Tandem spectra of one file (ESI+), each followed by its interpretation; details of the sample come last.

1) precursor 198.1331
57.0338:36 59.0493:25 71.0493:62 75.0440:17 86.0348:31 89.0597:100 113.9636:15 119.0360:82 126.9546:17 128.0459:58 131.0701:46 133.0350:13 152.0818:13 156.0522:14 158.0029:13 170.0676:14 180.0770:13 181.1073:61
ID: Ion C7H20NO5+, likely [M+NH4]+ of C7H16O5; structure open. Confidence 0.92. Eluted at 115 s.
Peak assignments: 181.1073 C7H17O5+ loss of NH3; 131.0701 C6H11O3+ loss of CH9NO2; 89.0597 C4H9O2+; 75.0440 C3H7O2+; 71.0493 C4H7O+; 59.0493 C3H7O+; 57.0338 C3H5O+
Ranked candidates for C7H16O5 [M+NH4]+: 3-(2-hydroxy-3-methoxypropoxy)propane-1,2-diol, COCC(O)COCC(O)CO, p=8%; 3-[(2S)-3-hydroxy-2-methoxypropoxy]propane-1,2-diol, COC(CO)COCC(O)CO, p=7%; none of these, p=85%

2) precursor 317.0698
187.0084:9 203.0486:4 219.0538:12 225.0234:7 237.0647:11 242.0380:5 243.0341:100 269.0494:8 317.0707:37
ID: Unknown. Eluted at 117 s.

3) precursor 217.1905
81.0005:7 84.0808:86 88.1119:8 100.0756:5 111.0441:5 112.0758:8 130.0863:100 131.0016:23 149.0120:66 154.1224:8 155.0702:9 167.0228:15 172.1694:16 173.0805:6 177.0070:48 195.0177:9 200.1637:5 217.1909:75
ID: Ion C11H25N2O2+, likely [M+H]+ of C11H24N2O2; structure open. Class: Carboxylic acids and derivatives. Confidence 0.96. Eluted at 120 s.
Peak assignments: 217.1909 C11H25N2O2+ (precursor); 200.1637 C11H22NO2+ loss of NH3; 172.1694 C10H22NO+ loss of CH3NO; 154.1224 C9H16NO+ loss of C2H9NO; 130.0863 C6H12NO2+ loss of C5H13N; 112.0758 C6H10NO+; 111.0441 C6H7O2+; 100.0756 C5H10NO+; 88.1119 C5H14N+; 84.0808 C5H10N+
Ranked candidates for C11H24N2O2 [M+H]+: CCCC(C)NC(CCCCN)C(=O)O, p=28%; 2-amino-6-(pentan-2-ylamino)hexanoic acid, CCCC(C)NCCCCC(N)C(=O)O, p=20%; none of these, p=52%

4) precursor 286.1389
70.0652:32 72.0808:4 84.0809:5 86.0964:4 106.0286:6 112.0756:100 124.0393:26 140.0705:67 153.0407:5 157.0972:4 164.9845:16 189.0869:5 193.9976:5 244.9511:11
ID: Ion C12H20N3O5+, likely [M+H]+ of C12H19N3O5; structure open. Class: Carboxylic acids and derivatives. Confidence 0.95. Eluted at 124 s.
Peak assignments: 189.0869 C7H13N2O4+ loss of C5H7NO; 157.0972 C7H13N2O2+; 140.0705 C7H10NO2+; 124.0393 C6H6NO2+; 112.0756 C6H10NO+; 106.0286 C6H4NO+; 84.0809 C5H10N+; 72.0808 C4H10N+; 70.0652 C4H8N+
Ranked candidates for C12H19N3O5 [M+H]+: CC(=O)N1CCCC1C(=O)NC(CCC(N)=O)C(=O)O (in silico), p=15%; none of these, p=85%

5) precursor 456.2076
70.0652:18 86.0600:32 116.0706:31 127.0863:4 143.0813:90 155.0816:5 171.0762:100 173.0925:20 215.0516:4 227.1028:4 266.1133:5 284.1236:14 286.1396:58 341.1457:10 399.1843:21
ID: Ion C19H30N5O8+, likely [M+H]+ of C19H29N5O8; structure open. Confidence 0.99. Eluted at 124 s.
Peak assignments: 341.1457 C14H21N4O6+; 286.1396 C12H20N3O5+; 284.1236 C12H18N3O5+; 266.1133 C12H16N3O4+; 173.0925 C7H13N2O3+; 171.0762 C7H11N2O3+; 155.0816 C7H11N2O2+; 143.0813 C6H11N2O2+; 116.0706 C5H10NO2+; 86.0600 C4H8NO+; 70.0652 C4H8N+
Ranked candidates for C19H29N5O8 [M+H]+: NCC(=O)N1CC(O)CC1C(=O)N1CC(O)CC1C(=O)NCC(=O)N1CCCC1C(=O)O (in silico), p=22%; none of these, p=78%

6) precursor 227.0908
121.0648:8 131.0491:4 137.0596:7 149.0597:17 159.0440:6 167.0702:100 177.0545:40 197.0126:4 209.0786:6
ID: Ion C11H15O5+, likely [M+H]+ of C11H14O5; structure open. Confidence 0.97. Eluted at 124 s.
Peak assignments: 177.0545 C10H9O3+ loss of CH6O2; 167.0702 C9H11O3+ loss of C2H4O2; 159.0440 C10H7O2+ loss of CH8O3; 149.0597 C9H9O2+ loss of C2H6O3; 137.0596 C8H9O2+ loss of C3H6O3; 121.0648 C8H9O+

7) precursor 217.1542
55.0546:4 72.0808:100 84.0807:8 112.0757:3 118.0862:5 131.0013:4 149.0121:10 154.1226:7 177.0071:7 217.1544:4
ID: Ion C10H21N2O3+, likely [M+H]+ of C10H20N2O3; structure open. Confidence 0.99. Eluted at 126 s.
Peak assignments: 217.1544 C10H21N2O3+ (precursor); 154.1226 C9H16NO+ loss of CH5NO2; 118.0862 C5H12NO2+ loss of C5H9NO; 84.0807 C5H10N+; 72.0808 C4H10N+

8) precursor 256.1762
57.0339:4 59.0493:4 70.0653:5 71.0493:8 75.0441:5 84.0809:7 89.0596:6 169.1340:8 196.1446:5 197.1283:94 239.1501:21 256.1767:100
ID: Ion C11H22N5O2+, likely [M+H]+ of C11H21N5O2; structure open. Confidence 0.93. Eluted at 128 s.
Peak assignments: 256.1767 C11H22N5O2+ (precursor); 239.1501 C11H19N4O2+ loss of NH3; 197.1283 C10H17N2O2+ loss of CH5N3; 196.1446 C10H18N3O+ loss of CH4N2O; 169.1340 C9H17N2O+ loss of C2H5N3O; 84.0809 C5H10N+; 75.0441 C3H7O2+; 71.0493 C4H7O+; 70.0653 C4H8N+; 59.0493 C3H7O+; 57.0339 C3H5O+
Ranked candidates for C11H21N5O2 [M+H]+: CC(C)C1NC(=O)C(CCCNC(=N)N)NC1=O (in silico), p=18%; none of these, p=82%

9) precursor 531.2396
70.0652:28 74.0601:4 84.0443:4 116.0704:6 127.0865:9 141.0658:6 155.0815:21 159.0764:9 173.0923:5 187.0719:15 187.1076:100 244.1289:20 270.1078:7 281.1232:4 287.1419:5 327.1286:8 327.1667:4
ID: Ion C21H35N6O10+, likely [M+H]+ of C21H34N6O10; structure open. Confidence 0.95. Eluted at 131 s.
Peak assignments: 270.1078 C11H16N3O5+; 244.1289 C10H18N3O4+; 187.1076 C8H15N2O3+; 173.0923 C7H13N2O3+; 159.0764 C6H11N2O3+; 155.0815 C7H11N2O2+; 141.0658 C6H9N2O2+; 127.0865 C6H11N2O+; 116.0704 C5H10NO2+; 70.0652 C4H8N+

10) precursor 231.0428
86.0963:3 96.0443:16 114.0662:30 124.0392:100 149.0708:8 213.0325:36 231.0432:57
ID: Ion C8H11N2O4S+, likely [M+H]+ of C8H10N2O4S; structure open. Confidence 0.98. Eluted at 134 s.
Peak assignments: 231.0432 C8H11N2O4S+ (precursor); 213.0325 C8H9N2O3S+ loss of H2O; 149.0708 C8H9N2O+ loss of H2O3S; 124.0392 C6H6NO2+; 96.0443 C5H6NO+
Ranked candidates for C8H10N2O4S [M+H]+: O=C(NCCS(=O)(=O)O)c1ccccn1 (in silico), p=22%; none of these, p=78%

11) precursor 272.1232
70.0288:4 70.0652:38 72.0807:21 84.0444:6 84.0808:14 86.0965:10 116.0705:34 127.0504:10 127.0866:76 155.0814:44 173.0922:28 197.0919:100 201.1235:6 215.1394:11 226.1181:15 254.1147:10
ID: Ion C11H18N3O5+, likely [M+H]+ of C11H17N3O5; structure open. Confidence 0.75. Eluted at 137 s.
Peak assignments: 226.1181 C10H16N3O3+ loss of CH2O2; 201.1235 C9H17N2O3+ loss of C2HNO2; 197.0919 C9H13N2O3+ loss of C2H5NO2; 173.0922 C7H13N2O3+ loss of C4H5NO2; 155.0814 C7H11N2O2+; 127.0866 C6H11N2O+; 127.0504 C5H7N2O2+; 116.0705 C5H10NO2+; 86.0965 C5H12N+; 84.0808 C5H10N+; 84.0444 C4H6NO+; 72.0807 C4H10N+; 70.0652 C4H8N+
Ranked candidates for C11H17N3O5 [M+H]+: CC(C)C1N=C(O)C(CC(=O)NCC(=O)O)N=C1O (in silico), p=17%; none of these, p=83%

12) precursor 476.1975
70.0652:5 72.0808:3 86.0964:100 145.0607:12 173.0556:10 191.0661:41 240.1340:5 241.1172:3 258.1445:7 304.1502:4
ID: Ion C18H30N5O10+, likely [M+H]+ of C18H29N5O10; structure open. Confidence 0.99. Eluted at 138 s.
Peak assignments: 304.1502 C12H22N3O6+; 258.1445 C11H20N3O4+; 240.1340 C11H18N3O3+; 191.0661 C6H11N2O5+; 173.0556 C6H9N2O4+; 145.0607 C5H9N2O3+; 86.0964 C5H12N+; 70.0652 C4H8N+

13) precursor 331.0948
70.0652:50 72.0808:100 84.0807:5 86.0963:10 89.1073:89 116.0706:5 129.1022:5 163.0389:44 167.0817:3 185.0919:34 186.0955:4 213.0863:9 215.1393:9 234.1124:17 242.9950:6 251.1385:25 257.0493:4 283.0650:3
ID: Ion C13H19N2O6S+, likely [M+H]+ of C13H18N2O6S; structure open. Confidence 0.96. Eluted at 144 s.
Peak assignments: 251.1385 C13H19N2O3+ loss of SO3; 242.9950 C9H7O6S+ loss of C4H12N2; 234.1124 C13H16NO3+ loss of H3NO3S; 215.1393 C10H19N2O3+; 213.0863 C9H13N2O4+; 185.0919 C8H13N2O3+; 163.0389 C9H7O3+; 129.1022 C6H13N2O+; 116.0706 C5H10NO2+; 89.1073 C4H13N2+; 86.0963 C5H12N+; 84.0807 C5H10N+; 72.0808 C4H10N+; 70.0652 C4H8N+
Ranked candidates for C13H18N2O6S [M+H]+: NCCCCN=C(O)C=Cc1ccc(O)c(OS(=O)(=O)O)c1, p=27%; none of these, p=73%

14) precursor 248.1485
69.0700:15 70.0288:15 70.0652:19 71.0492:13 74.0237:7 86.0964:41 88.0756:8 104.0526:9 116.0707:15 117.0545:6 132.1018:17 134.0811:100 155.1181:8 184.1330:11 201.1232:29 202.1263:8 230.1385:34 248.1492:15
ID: Ion C11H22NO5+, likely [M+H]+ of C11H21NO5; structure open. Confidence 0.89. Eluted at 145 s.
Peak assignments: 248.1492 C11H22NO5+ (precursor); 230.1385 C11H20NO4+ loss of H2O; 184.1330 C10H18NO2+ loss of CH2O2 + H2O; 134.0811 C5H12NO3+; 132.1018 C6H14NO2+; 117.0545 C5H9O3+; 116.0707 C5H10NO2+; 88.0756 C4H10NO+; 86.0964 C5H12N+; 74.0237 C2H4NO2+; 71.0492 C4H7O+; 70.0652 C4H8N+; 70.0288 C3H4NO+; 69.0700 C5H9+

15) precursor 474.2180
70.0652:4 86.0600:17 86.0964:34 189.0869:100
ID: The ion is C19H32N5O9+. Confidence 0.98. Eluted at 145 s.
Peak assignments: 189.0869 C7H13N2O4+; 86.0964 C5H12N+; 86.0600 C4H8NO+; 70.0652 C4H8N+

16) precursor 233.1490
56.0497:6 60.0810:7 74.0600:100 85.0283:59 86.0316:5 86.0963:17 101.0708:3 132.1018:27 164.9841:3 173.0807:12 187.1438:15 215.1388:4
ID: Ion C10H21N2O4+, likely [M+H]+ of C10H20N2O4; structure open. Confidence 0.99. Eluted at 147 s.
Peak assignments: 187.1438 C9H19N2O2+ loss of CH2O2; 173.0807 C8H13O4+ loss of C2H8N2; 132.1018 C6H14NO2+; 86.0963 C5H12N+; 85.0283 C4H5O2+; 74.0600 C3H8NO+; 60.0810 C3H10N+; 56.0497 C3H6N+

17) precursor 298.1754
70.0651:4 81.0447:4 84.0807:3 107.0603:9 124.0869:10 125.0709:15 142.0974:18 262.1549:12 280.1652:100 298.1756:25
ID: Ion C14H24N3O4+, likely [M+H]+ of C14H23N3O4; structure open. Confidence 0.93. Eluted at 147 s.
Peak assignments: 298.1756 C14H24N3O4+ (precursor); 280.1652 C14H22N3O3+ loss of H2O; 262.1549 C14H20N3O2+ loss of 2 H2O; 142.0974 C6H12N3O+; 125.0709 C6H9N2O+; 124.0869 C6H10N3+; 107.0603 C6H7N2+; 81.0447 C4H5N2+; 70.0651 C4H8N+
Ranked candidates for C14H23N3O4 [M+H]+: O=C(O)CCCCCCC(=O)NC(CO)Cc1cnc[nH]1 (in silico), p=20%; none of these, p=80%

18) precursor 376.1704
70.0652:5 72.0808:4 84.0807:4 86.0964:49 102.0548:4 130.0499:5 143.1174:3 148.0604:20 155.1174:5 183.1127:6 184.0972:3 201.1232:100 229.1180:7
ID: Ion C15H26N3O8+, likely [M+H]+ of C15H25N3O8; structure open. Confidence 0.98. Eluted at 147 s.
Peak assignments: 229.1180 C10H17N2O4+; 201.1232 C9H17N2O3+; 183.1127 C9H15N2O2+; 155.1174 C8H15N2O+; 148.0604 C5H10NO4+; 130.0499 C5H8NO3+; 86.0964 C5H12N+; 84.0807 C5H10N+; 70.0652 C4H8N+
Ranked candidates for C15H25N3O8 [M+H]+: Asp-Ile-Glu, CCC(C)C(NC(=O)C(N)CC(=O)O)C(=O)NC(CCC(=O)O)C(=O)O, p=7%; Asp-Leu-Glu, CC(C)CC(NC(=O)C(N)CC(=O)O)C(=O)NC(CCC(=O)O)C(=O)O, p=5%; none of these, p=88%

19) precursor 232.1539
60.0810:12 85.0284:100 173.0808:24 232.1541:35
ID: Lipid CAR 4:0 (C11H22NO4, [M]+), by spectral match. The spectrum gives chain length, not branching or attachment site. Eluted at 148 s.
Peak assignments: 232.1541 C11H22NO4+ (precursor); 173.0808 C8H13O4+ loss of C3H9N; 85.0284 C4H5O2+; 60.0810 C3H10N+

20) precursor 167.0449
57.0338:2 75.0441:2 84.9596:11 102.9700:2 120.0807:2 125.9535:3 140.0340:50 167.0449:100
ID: Ion C7H7N2O3+, likely [M+H]+ of C7H6N2O3; structure open. Confidence 0.97. Eluted at 148 s.
Peak assignments: 167.0449 C7H7N2O3+ (precursor); 140.0340 C6H6NO3+ loss of HCN
Ranked candidates for C7H6N2O3 [M+H]+: 6-carbamoylpyridine-2-carboxylic acid, NC(=O)c1cccc(C(=O)O)n1, p=12%; 2-carbamoylpyridine-4-carboxylic acid, NC(=O)c1cc(C(=O)O)ccn1, p=8%; none of these, p=80%

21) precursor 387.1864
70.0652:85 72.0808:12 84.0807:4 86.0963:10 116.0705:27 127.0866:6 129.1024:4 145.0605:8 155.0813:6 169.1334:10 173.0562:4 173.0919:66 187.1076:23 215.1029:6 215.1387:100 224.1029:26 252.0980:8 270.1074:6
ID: Ion C16H27N4O7+, likely [M+H]+ of C16H26N4O7; structure open. Class: Polypeptides. Confidence 0.96. Eluted at 148 s.
Peak assignments: 270.1074 C11H16N3O5+; 252.0980 C11H14N3O4+; 224.1029 C10H14N3O3+; 215.1387 C10H19N2O3+; 215.1029 C9H15N2O4+; 187.1076 C8H15N2O3+; 173.0919 C7H13N2O3+; 173.0562 C6H9N2O4+; 169.1334 C9H17N2O+; 155.0813 C7H11N2O2+; 145.0605 C5H9N2O3+; 127.0866 C6H11N2O+; 116.0705 C5H10NO2+; 86.0963 C5H12N+; 84.0807 C5H10N+; 72.0808 C4H10N+; 70.0652 C4H8N+
Ranked candidates for C16H26N4O7 [M+H]+: CC(C)C(NC(=O)C1CCCN1C(=O)CNC(=O)C(N)CC(=O)O)C(=O)O (in silico), p=19%; none of these, p=81%

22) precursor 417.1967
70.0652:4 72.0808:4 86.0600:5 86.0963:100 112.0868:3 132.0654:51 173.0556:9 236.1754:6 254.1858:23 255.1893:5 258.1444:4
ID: Ion C17H29N4O8+, likely [M+H]+ of C17H28N4O8; structure open. Confidence 0.96. Eluted at 151 s.
Peak assignments: 258.1444 C11H20N3O4+; 254.1858 C13H24N3O2+; 236.1754 C13H22N3O+; 173.0556 C6H9N2O4+; 132.0654 C5H10NO3+; 86.0963 C5H12N+; 86.0600 C4H8NO+; 72.0808 C4H10N+
Ranked candidates for C17H28N4O8 [M+H]+: CCC(C)C(NC(=O)C(CC(=O)O)NC(=O)CN)C(=O)N1CC(O)CC1C(=O)O (in silico), p=15%; CC(C)CC(NC(=O)C(CC(=O)O)NC(=O)CN)C(=O)N1CC(O)CC1C(=O)O (in silico), p=4%; none of these, p=81%

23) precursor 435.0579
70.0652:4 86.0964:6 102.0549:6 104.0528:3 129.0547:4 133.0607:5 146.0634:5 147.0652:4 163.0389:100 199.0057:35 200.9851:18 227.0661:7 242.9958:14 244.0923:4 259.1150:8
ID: Ion C16H19O12S+, likely [M+H]+ of C16H18O12S; structure open. Class: Organooxygen compounds. Confidence 0.93. Eluted at 151 s.
Peak assignments: 242.9958 C9H7O6S+; 200.9851 C7H5O5S+; 199.0057 C8H7O4S+; 163.0389 C9H7O3+; 129.0547 C6H9O3+

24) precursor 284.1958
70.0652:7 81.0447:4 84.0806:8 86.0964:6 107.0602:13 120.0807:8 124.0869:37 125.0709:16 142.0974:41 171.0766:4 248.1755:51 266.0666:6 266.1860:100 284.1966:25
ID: Ion C14H26N3O3+, likely [M+H]+ of C14H25N3O3; structure open. Confidence 0.95. Eluted at 152 s.
Peak assignments: 284.1966 C14H26N3O3+ (precursor); 266.1860 C14H24N3O2+ loss of H2O; 248.1755 C14H22N3O+ loss of 2 H2O; 171.0766 C7H11N2O3+; 142.0974 C6H12N3O+; 125.0709 C6H9N2O+; 124.0869 C6H10N3+; 120.0807 C8H10N+; 107.0602 C6H7N2+; 86.0964 C5H12N+; 84.0806 C5H10N+; 70.0652 C4H8N+
Ranked candidates for C14H25N3O3 [M+H]+: CCCCCC(O)CC(=O)NC(CO)Cc1cnc[nH]1 (in silico), p=7%; CCC(O)CCCCC(=O)NC(CO)Cc1cnc[nH]1 (in silico), p=3%; O=C(CCCCCCCO)NC(CO)Cc1cnc[nH]1 (in silico), p=3%; none of these, p=87%

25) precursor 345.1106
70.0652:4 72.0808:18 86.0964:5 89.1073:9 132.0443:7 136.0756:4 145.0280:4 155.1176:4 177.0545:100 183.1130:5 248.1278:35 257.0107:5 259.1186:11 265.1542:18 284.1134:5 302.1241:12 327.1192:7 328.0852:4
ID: Ion C14H21N2O6S+, likely [M+H]+ of C14H20N2O6S; structure open. Confidence 0.97. Eluted at 154 s.
Peak assignments: 328.0852 C14H18NO6S+ loss of NH3; 284.1134 C13H18NO6+ loss of CH3NS; 265.1542 C14H21N2O3+ loss of SO3; 257.0107 C10H9O6S+ loss of C4H12N2; 248.1278 C14H18NO3+ loss of H3NO3S; 183.1130 C9H15N2O2+; 177.0545 C10H9O3+; 155.1176 C8H15N2O+; 145.0280 C9H5O2+; 136.0756 C8H10NO+; 132.0443 C8H6NO+; 89.1073 C4H13N2+; 86.0964 C5H12N+; 72.0808 C4H10N+; 70.0652 C4H8N+
Ranked candidates for C14H20N2O6S [M+H]+: COc1cc(C=CC(O)=NCCCCN)ccc1OS(=O)(=O)O, p=45%; none of these, p=55%

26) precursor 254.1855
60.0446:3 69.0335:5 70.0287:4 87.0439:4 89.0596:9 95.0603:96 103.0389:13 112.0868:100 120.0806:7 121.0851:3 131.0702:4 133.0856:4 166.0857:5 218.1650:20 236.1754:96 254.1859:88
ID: Ion C13H24N3O2+, likely [M+H]+ of C13H23N3O2; structure open. Class: Fatty Acyls. Confidence 0.95. Eluted at 156 s.
Peak assignments: 254.1859 C13H24N3O2+ (precursor); 236.1754 C13H22N3O+ loss of H2O; 218.1650 C13H20N3+ loss of 2 H2O; 166.0857 C9H12NO2+ loss of C4H12N2; 120.0806 C8H10N+; 112.0868 C5H10N3+; 95.0603 C5H7N2+; 87.0439 C4H7O2+; 70.0287 C3H4NO+; 69.0335 C4H5O+
Ranked candidates for C13H23N3O2 [M+H]+: CCCCCC(O)CC(=O)NCCc1cnc[nH]1 (in silico), p=14%; none of these, p=86%

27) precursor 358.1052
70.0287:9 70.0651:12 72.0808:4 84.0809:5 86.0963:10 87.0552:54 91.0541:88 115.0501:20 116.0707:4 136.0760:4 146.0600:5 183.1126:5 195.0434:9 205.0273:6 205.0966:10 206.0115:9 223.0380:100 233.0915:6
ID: Ion C14H20N3O6S+, likely [M+H]+ of C14H19N3O6S; structure open. Confidence 0.99. Eluted at 157 s.
Peak assignments: 233.0915 C12H13N2O3+; 223.0380 C6H11N2O5S+; 206.0115 C6H8NO5S+; 205.0966 C11H13N2O2+; 205.0273 C6H9N2O4S+; 183.1126 C9H15N2O2+; 146.0600 C9H8NO+; 136.0760 C8H10NO+; 116.0707 C5H10NO2+; 115.0501 C4H7N2O2+; 91.0541 C7H7+; 87.0552 C3H7N2O+; 86.0963 C5H12N+; 84.0809 C5H10N+; 70.0651 C4H8N+; 70.0287 C3H4NO+
Ranked candidates for C14H19N3O6S [M+H]+: NC(=O)CC(NC(=O)Cc1ccccc1)C(=O)NCCS(=O)(=O)O (in silico), p=23%; none of these, p=77%

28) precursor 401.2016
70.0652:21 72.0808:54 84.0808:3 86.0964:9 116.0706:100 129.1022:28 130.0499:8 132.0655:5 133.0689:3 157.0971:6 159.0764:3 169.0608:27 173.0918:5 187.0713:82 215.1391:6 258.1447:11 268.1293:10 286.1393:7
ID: Ion C17H29N4O7+, likely [M+H]+ of C17H28N4O7; structure open. Confidence 0.93. Eluted at 159 s.
Peak assignments: 286.1393 C12H20N3O5+; 268.1293 C12H18N3O4+; 258.1447 C11H20N3O4+; 215.1391 C10H19N2O3+; 187.0713 C7H11N2O4+; 173.0918 C7H13N2O3+; 169.0608 C7H9N2O3+; 157.0971 C7H13N2O2+; 132.0655 C5H10NO3+; 130.0499 C5H8NO3+; 129.1022 C6H13N2O+; 116.0706 C5H10NO2+; 86.0964 C5H12N+; 72.0808 C4H10N+; 70.0652 C4H8N+
Ranked candidates for C17H28N4O7 [M+H]+: CC(C)C(NC(=O)CNC(=O)C(N)CCC(=O)O)C(=O)N1CCCC1C(=O)O (in silico), p=16%; none of these, p=84%

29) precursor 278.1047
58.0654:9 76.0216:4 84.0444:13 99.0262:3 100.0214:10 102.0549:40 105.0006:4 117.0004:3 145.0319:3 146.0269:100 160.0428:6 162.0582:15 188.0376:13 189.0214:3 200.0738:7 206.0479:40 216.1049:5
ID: Ion C11H20NO5S+, likely [M+H]+ of C11H19NO5S; structure open. Confidence 0.83. Eluted at 160 s.
Peak assignments: 216.1049 C10H18NO2S+ loss of CH2O3; 206.0479 C7H12NO4S+ loss of C4H8O; 200.0738 C9H14NO2S+ loss of C2H6O3; 188.0376 C7H10NO3S+ loss of C4H10O2; 162.0582 C6H12NO2S+; 160.0428 C6H10NO2S+; 146.0269 C5H8NO2S+; 102.0549 C4H8NO2+; 100.0214 C4H6NS+; 84.0444 C4H6NO+; 76.0216 C2H6NS+; 58.0654 C3H8N+

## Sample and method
Organism: Ursus arctos
Instrument: Q Exactive
Run details: material: feces; extract: 50% methanol; method: LC-MS/MS, Q Exactive, DDA
Dataset: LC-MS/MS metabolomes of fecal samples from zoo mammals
